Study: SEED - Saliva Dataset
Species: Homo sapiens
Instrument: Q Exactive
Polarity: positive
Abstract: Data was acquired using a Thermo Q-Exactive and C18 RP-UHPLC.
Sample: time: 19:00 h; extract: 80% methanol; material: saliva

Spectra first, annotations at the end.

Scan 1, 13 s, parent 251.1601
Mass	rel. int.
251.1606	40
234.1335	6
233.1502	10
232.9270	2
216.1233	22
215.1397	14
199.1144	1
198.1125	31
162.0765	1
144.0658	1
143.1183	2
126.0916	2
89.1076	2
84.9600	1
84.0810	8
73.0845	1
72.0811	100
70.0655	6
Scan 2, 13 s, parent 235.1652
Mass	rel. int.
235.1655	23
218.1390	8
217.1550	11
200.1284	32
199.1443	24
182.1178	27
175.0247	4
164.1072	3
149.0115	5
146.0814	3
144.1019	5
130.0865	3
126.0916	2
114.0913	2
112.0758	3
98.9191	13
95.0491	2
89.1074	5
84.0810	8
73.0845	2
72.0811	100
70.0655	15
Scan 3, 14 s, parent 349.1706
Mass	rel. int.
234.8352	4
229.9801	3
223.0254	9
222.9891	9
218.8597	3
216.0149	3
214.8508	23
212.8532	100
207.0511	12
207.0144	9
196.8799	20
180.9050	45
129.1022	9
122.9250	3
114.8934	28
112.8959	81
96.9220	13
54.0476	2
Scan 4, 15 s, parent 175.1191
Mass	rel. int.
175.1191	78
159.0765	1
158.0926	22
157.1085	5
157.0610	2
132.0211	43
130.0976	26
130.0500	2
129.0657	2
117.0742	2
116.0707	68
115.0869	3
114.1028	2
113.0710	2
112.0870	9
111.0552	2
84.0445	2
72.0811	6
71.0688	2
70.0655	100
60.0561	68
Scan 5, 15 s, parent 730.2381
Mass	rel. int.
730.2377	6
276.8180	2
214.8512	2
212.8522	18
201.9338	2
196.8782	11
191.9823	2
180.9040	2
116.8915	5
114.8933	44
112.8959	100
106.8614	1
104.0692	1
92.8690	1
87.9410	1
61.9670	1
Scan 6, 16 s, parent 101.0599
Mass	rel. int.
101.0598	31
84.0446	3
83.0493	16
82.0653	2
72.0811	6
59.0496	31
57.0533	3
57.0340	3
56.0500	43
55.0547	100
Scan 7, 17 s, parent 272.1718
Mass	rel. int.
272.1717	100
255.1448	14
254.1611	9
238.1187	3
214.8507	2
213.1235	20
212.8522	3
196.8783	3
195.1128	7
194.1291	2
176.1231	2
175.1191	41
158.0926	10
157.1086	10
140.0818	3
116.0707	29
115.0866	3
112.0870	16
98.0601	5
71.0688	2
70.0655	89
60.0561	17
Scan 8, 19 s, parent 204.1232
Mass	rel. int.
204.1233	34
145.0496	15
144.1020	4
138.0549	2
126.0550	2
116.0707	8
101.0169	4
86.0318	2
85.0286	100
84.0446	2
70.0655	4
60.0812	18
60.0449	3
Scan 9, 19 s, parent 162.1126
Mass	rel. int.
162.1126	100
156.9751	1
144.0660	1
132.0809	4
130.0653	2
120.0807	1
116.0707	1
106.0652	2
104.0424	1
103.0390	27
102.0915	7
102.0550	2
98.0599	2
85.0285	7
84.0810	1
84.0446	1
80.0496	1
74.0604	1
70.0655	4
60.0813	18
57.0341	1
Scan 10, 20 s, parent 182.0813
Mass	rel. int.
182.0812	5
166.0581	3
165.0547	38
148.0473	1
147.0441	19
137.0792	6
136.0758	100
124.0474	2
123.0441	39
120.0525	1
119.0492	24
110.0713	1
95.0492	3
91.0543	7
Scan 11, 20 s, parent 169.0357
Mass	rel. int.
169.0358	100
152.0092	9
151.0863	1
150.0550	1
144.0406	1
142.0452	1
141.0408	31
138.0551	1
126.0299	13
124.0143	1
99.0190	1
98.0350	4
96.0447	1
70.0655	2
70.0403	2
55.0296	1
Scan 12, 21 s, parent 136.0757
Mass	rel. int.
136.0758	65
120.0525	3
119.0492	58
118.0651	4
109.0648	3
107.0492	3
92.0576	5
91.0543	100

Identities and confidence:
1 (251.1601): Likely formula C10H22N2O5 ([M+H]+, ion C10H23N2O5+). Estimated probability 1.00.
Peak assignments: 70.0655 = C4H8N+ loss of C6H15NO5 | 72.0811 = C4H10N+ loss of C6H13NO5 | 84.0810 = C5H10N+ loss of C5H13NO5 | 198.1125 = C10H16NO3+ loss of 2 H2O + NH3 | 215.1397 = C10H19N2O3+ loss of 2 H2O | 216.1233 = C10H18NO4+ loss of H2O + NH3 | 233.1502 = C10H21N2O4+ loss of H2O | 234.1335 = C10H20NO5+ loss of NH3 | 251.1606 = C10H23N2O5+ (precursor)
Ranked candidates for C10H22N2O5 [M+H]+: 5% NCCCCNCC(=O)C(O)C(O)C(O)CO (in silico) | 4% NCCCCNC1C(O)OC(CO)C(O)C1O (in silico) | 4% NCCCCNCC1(O)OC(CO)C(O)C1O (in silico) | 3% NCCCCNC(C=O)C(O)C(O)C(O)CO (in silico) | 84% not listed
2 (235.1652): Likely formula C10H22N2O4 ([M+H]+, ion C10H23N2O4+). Estimated probability 0.99.
Peak assignments: 70.0655 = C4H8N+ loss of C6H15NO4 | 72.0811 = C4H10N+ loss of C6H13NO4 | 84.0810 = C5H10N+ loss of C5H13NO4 | 89.1074 = C4H13N2+ loss of C6H10O4 | 144.1019 = C7H14NO2+ loss of C3H9NO2 | 182.1178 = C10H16NO2+ loss of 2 H2O + NH3 | 199.1443 = C10H19N2O2+ loss of 2 H2O | 200.1284 = C10H18NO3+ loss of H2O + NH3 | 217.1550 = C10H21N2O3+ loss of H2O | 218.1390 = C10H20NO4+ loss of NH3 | 235.1655 = C10H23N2O4+ (precursor)
Ranked candidates for C10H22N2O4 [M+H]+: 6% CC(O)C(O)C(O)C(=O)CNCCCCN (in silico) | 6% CC1OC(O)C(NCCCCN)C(O)C1O (in silico) | 3% CC1OC(NCCCCN)C(O)C(O)C1O (in silico) | 85% not listed
3 (349.1706): Not annotated.
4 (175.1191): Arginine, C6H14N4O2, [M+H]+, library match (level 2). SMILES N=C(N)NCCCC(N)C(=O)O Co-elutes with 7, which gives this ion as a fragment: possibly formed in the source.
Peak assignments: 70.0655 = C4H8N+ loss of C2H7N3O2 | 72.0811 = C4H10N+ loss of C2H5N3O2 | 112.0870 = C5H10N3+ loss of CH5NO2 | 113.0710 = C5H9N2O+ loss of CH6N2O | 114.1028 = C5H12N3+ loss of CH3NO2 | 115.0869 = C5H11N2O+ loss of CH4N2O | 116.0707 = C5H10NO2+ loss of CH5N3 | 130.0976 = C5H12N3O+ loss of CH3NO | 157.1085 = C6H13N4O+ loss of H2O | 158.0926 = C6H12N3O2+ loss of NH3 | 175.1191 = C6H15N4O2+ (precursor)
5 (730.2381): No annotation.
6 (101.0599): Likely formula C5H8O2 ([M+H]+, ion C5H9O2+).
Peak assignments: 55.0547 = C4H7+ loss of CH2O2 | 59.0496 = C3H7O+ loss of C2H2O | 83.0493 = C5H7O+ loss of H2O | 101.0598 = C5H9O2+ (precursor)
Ranked candidates for C5H8O2 [M+H]+: 49% 5-valerolactone, O=C1CCCCO1 | 5% 4-pentenoic acid, C=CCCC(=O)O | 5% Gamma-Valerolactone, CC1CCC(=O)O1 | 3% Glutaraldehyde, O=CCCCC=O | 38% not listed
7 (272.1718): Likely formula C11H21N5O3 ([M+H]+, ion C11H22N5O3+).
Peak assignments: 70.0655 = C4H8N+ | 98.0601 = C5H8NO+ loss of C6H14N4O2 | 112.0870 = C5H10N3+ loss of C6H12N2O3 | 116.0707 = C5H10NO2+ loss of C6H12N4O | 157.1086 = C6H13N4O+ loss of C5H9NO2 | 158.0926 = C6H12N3O2+ loss of C5H10N2O | 175.1191 = C6H15N4O2+ loss of C5H7NO | 195.1128 = C10H15N2O2+ loss of CH7N3O | 213.1235 = C10H17N2O3+ loss of CH5N3 | 254.1611 = C11H20N5O2+ loss of H2O | 255.1448 = C11H19N4O3+ loss of NH3 | 272.1717 = C11H22N5O3+ (precursor)
Ranked candidates for C11H21N5O3 [M+H]+: 40% NC(N)=NCCCC(N)C(=O)N1CCCC1C(=O)O | 7% Prolylarginine, N=C(N)NCCCC(NC(=O)C1CCCN1)C(=O)O | 53% not listed
8 (204.1232): The ion is C9H18NO4+. Estimated probability 1.00.
Peak assignments: 60.0812 = C3H10N+ loss of C6H8O4 | 85.0286 = C4H5O2+ loss of C5H13NO2 | 116.0707 = C5H10NO2+ loss of C4H8O2 | 145.0496 = C6H9O4+ loss of C3H9N | 204.1233 = C9H18NO4+ (precursor)
9 (162.1126): The ion is C7H16NO3+. Estimated probability 1.00.
Peak assignments: 60.0813 = C3H10N+ loss of C4H6O3 | 70.0655 = C4H8N+ loss of C3H8O3 | 84.0810 = C5H10N+ loss of C2H6O3 | 85.0285 = C4H5O2+ loss of C3H11NO | 98.0599 = C5H8NO+ loss of C2H8O2 | 102.0550 = C4H8NO2+ loss of C3H8O | 102.0915 = C5H12NO+ loss of C2H4O2 | 103.0390 = C4H7O3+ loss of C3H9N | 162.1126 = C7H16NO3+ (precursor)
10 (182.0813): [M+H]+ of Tyrosine (C9H11NO3); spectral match. NC(Cc1ccc(O)cc1)C(=O)O.
Peak assignments: 91.0543 = C7H7+ loss of C2H5NO3 | 95.0492 = C6H7O+ loss of C3H5NO2 | 119.0492 = C8H7O+ loss of CH5NO2 | 123.0441 = C7H7O2+ loss of C2H5NO | 136.0758 = C8H10NO+ loss of CH2O2 | 147.0441 = C9H7O2+ loss of H2O + NH3 | 165.0547 = C9H9O3+ loss of NH3 | 182.0812 = C9H12NO3+ (precursor)
11 (169.0357): Level 2: Uric acid | C5H4N4O3 | [M+H]+ | [nH]1c(=O)[nH]c(=O)c2[nH]c(=O)[nH]c12.
Peak assignments: 98.0350 = C3H4N3O+ loss of C2HNO2 | 99.0190 = C3H3N2O2+ loss of C2H2N2O | 126.0299 = C4H4N3O2+ loss of HNCO | 141.0408 = C4H5N4O2+ loss of CO | 169.0358 = C5H5N4O3+ (precursor)
12 (136.0757): The ion is C8H10NO+. Possibly formed in the source.
Peak assignments: 91.0543 = C7H7+ loss of CH3NO | 118.0651 = C8H8N+ loss of H2O | 119.0492 = C8H7O+ loss of NH3 | 136.0758 = C8H10NO+ (precursor)
